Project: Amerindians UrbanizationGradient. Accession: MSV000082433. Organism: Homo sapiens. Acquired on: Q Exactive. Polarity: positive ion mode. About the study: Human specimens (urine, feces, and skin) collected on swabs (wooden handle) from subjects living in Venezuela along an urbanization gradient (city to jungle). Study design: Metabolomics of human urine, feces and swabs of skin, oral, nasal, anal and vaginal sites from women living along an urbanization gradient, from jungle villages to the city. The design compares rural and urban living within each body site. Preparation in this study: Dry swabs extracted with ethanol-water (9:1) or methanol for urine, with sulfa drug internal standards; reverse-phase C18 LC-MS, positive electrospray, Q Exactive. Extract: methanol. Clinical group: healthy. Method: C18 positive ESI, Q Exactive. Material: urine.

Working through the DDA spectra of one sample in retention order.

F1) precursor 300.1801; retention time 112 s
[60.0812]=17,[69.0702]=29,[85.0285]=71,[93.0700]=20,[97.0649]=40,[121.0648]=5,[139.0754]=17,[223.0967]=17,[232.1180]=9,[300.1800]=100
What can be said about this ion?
Fragments: 97.0649 C6H9O+, 93.0700 C7H9+, 85.0285 C4H5O2+, 69.0702 C5H9+. Level 3: CAR 8:2;O | C15H25NO5 | [M+H]+.

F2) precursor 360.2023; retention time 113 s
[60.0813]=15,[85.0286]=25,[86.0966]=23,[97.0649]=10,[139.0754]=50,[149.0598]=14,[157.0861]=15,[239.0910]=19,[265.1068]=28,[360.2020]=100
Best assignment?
Fragment formulas: 265.1068 C14H17O5+, 139.0754 C8H11O2+, 85.0286 C4H5O2+. Likely formula C17H29NO7 ([M+H]+, ion C17H30NO7+). Likely class: Fatty Acyls.

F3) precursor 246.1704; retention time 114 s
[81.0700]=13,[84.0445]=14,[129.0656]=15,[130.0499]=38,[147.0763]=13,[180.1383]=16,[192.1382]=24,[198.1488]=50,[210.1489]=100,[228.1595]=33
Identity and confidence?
Ion formula C12H24NO4+; adduct and structure open.

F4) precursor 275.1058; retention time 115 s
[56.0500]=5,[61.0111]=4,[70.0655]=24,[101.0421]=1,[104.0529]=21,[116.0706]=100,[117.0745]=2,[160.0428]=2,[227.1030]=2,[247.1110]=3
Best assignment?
Likely formula C11H18N2O4S ([M+H]+, ion C11H19N2O4S+). Likely class: Carboxylic acids and derivatives.
Candidates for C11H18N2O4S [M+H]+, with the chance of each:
  CSCCC(NC=O)C(=O)N1CCCC1C(=O)O (in silico) 0.23
  other 0.77

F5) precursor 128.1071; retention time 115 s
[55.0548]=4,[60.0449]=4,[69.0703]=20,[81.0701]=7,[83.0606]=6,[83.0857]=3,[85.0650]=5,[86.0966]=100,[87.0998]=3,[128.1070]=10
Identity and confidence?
Ion formula C7H14NO+; adduct and structure open.
Candidates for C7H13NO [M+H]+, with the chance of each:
  N-pent-4-enylacetamide, C=CCCCNC(C)=O 0.16
  N-[(E)-pent-2-en-2-yl]acetamide, CCC=C(C)NC(C)=O 0.03
  other 0.81

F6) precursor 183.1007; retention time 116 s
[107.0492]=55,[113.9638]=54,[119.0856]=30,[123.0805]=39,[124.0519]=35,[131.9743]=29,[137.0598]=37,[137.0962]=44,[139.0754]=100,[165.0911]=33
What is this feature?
Peaks explained: 165.0911 C10H13O2+, 139.0754 C8H11O2+, 137.0962 C9H13O+, 137.0598 C8H9O2+, 123.0805 C8H11O+, 107.0492 C7H7O+. Ion formula C10H15O3+; adduct and structure open.

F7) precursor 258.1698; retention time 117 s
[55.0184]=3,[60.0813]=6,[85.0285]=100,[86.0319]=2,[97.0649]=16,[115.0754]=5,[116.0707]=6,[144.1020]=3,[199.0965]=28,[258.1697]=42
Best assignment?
[M+H]+ of CAR 6:1, C13H23NO4 (rule-based lipid annotation).

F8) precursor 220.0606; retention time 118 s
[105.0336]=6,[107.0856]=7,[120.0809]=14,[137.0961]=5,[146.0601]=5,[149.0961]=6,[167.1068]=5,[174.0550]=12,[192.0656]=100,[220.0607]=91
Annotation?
Fragment formulas: 192.0656 C10H10NO3+, 174.0550 C10H8NO2+, 120.0809 C8H10N+, 105.0336 C7H5O+. Likely formula C11H9NO4 ([M+H]+, ion C11H10NO4+). Likely class: Quinolines and derivatives.
Candidates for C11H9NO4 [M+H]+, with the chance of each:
  4-hydroxy-8-methoxyquinoline-2-carboxylic acid, COc1cccc2c(O)cc(C(=O)O)nc12 0.21
  3-hydroxy-1-methyl-4-oxoquinoline-2-carboxylic acid, Cn1c(C(=O)O)c(O)c(=O)c2ccccc21 0.03
  other 0.76

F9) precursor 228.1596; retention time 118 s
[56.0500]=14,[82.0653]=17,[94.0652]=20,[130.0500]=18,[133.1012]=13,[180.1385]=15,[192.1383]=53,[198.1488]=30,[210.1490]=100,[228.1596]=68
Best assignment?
Main product ions: 210.1490 C12H20NO2+, 198.1488 C11H20NO2+, 192.1383 C12H18NO+, 94.0652 C6H8N+. Ion formula C12H22NO3+; adduct and structure open.

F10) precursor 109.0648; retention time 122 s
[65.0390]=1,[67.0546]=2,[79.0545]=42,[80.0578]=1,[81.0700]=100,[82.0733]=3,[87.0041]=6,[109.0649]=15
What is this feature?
Fragment formulas: 81.0700 C6H9+, 79.0545 C6H7+. Ion formula C7H9O+; adduct and structure open. Possibly formed in the source.

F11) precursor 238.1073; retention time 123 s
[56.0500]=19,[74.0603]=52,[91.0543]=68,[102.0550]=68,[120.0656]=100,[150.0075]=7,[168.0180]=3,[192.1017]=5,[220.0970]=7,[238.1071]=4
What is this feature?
Peaks explained: 220.0970 C12H14NO3+, 120.0656 C4H10NO3+, 102.0550 C4H8NO2+, 91.0543 C7H7+, 74.0603 C3H8NO+, 56.0500 C3H6N+. C12H15NO4, [M+H]+, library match (level 2). SMILES CC(O)C(NC(=O)Cc1ccccc1)C(=O)O

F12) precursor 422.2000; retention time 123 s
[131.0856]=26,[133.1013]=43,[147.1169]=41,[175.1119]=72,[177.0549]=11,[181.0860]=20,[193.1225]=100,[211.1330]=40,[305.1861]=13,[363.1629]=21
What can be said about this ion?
Main product ions: 193.1225 C12H17O2+, 175.1119 C12H15O+, 147.1169 C11H15+, 133.1013 C10H13+. Likely formula C18H28O10 ([M+NH4]+, ion C18H32NO10+).

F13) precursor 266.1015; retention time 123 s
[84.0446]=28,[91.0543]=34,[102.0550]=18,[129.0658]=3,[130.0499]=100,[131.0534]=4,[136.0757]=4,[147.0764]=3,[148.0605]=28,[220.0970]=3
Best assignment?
Main product ions: 130.0499 C5H8NO3+, 91.0543 C7H7+, 84.0446 C4H6NO+. N-Phenylacetylglutamic acid, C13H15NO5, [M+H]+, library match (level 2). SMILES O=C(O)CCC(NC(=O)Cc1ccccc1)C(=O)O. Belongs to Carboxylic acids and derivatives.

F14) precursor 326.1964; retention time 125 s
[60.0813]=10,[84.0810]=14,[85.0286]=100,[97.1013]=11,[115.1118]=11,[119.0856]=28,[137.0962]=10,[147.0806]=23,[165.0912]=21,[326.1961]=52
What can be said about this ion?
Level 3: CAR 10:3;O | C17H27NO5 | [M+H]+.

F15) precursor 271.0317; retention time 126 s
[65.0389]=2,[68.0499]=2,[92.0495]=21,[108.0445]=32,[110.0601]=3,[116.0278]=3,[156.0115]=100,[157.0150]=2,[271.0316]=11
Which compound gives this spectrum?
Peaks explained: 156.0115 C6H6NO2S+, 108.0445 C6H6NO+. sulfamethizole, C9H10N4O2S2, [M+H]+, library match (level 2). SMILES Cc1nnc(NS(=O)(=O)c2ccc(N)cc2)s1. Belongs to Benzene and substituted derivatives.

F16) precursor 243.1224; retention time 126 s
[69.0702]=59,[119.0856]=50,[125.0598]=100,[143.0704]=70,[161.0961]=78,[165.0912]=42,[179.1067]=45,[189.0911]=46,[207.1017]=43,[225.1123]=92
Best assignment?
C12H19O5+ fits the precursor and fragments; [M+H]+ of C12H18O5. Structure not assigned.

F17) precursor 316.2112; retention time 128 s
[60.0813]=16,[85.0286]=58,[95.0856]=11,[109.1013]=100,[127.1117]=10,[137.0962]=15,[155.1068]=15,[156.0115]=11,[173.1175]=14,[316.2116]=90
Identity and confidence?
Assigned ions: 109.1013 C8H13+, 85.0286 C4H5O2+, 60.0813 C3H10N+. acylcarnitine; CAR 9:1;O; C16H29NO5; [M+H]+.

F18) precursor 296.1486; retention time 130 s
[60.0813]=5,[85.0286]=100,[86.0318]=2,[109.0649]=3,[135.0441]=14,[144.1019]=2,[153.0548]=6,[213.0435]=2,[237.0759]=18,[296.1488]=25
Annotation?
Ion formula C15H22NO5+; adduct and structure open.

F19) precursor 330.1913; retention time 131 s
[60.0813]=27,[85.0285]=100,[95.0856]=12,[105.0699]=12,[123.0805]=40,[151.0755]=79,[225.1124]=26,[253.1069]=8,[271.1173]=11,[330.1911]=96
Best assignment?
Fragments: 151.0755 C9H11O2+, 123.0805 C8H11O+, 85.0285 C4H5O2+. CAR 9:2;O2, C16H27NO6, [M+H]+; acylcarnitine by its class-specific fragments.

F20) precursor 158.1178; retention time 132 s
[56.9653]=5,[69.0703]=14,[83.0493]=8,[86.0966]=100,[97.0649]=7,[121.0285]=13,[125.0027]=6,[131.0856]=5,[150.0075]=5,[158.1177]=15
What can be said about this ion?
Fragment formulas: 86.0966 C5H12N+, 69.0703 C5H9+. Ion formula C8H16NO2+; adduct and structure open.
Candidates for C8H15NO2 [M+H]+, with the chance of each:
  4-amino-5-methylheptane-2,3-dione, CCC(C)C(N)C(=O)C(C)=O 0.10
  other 0.90
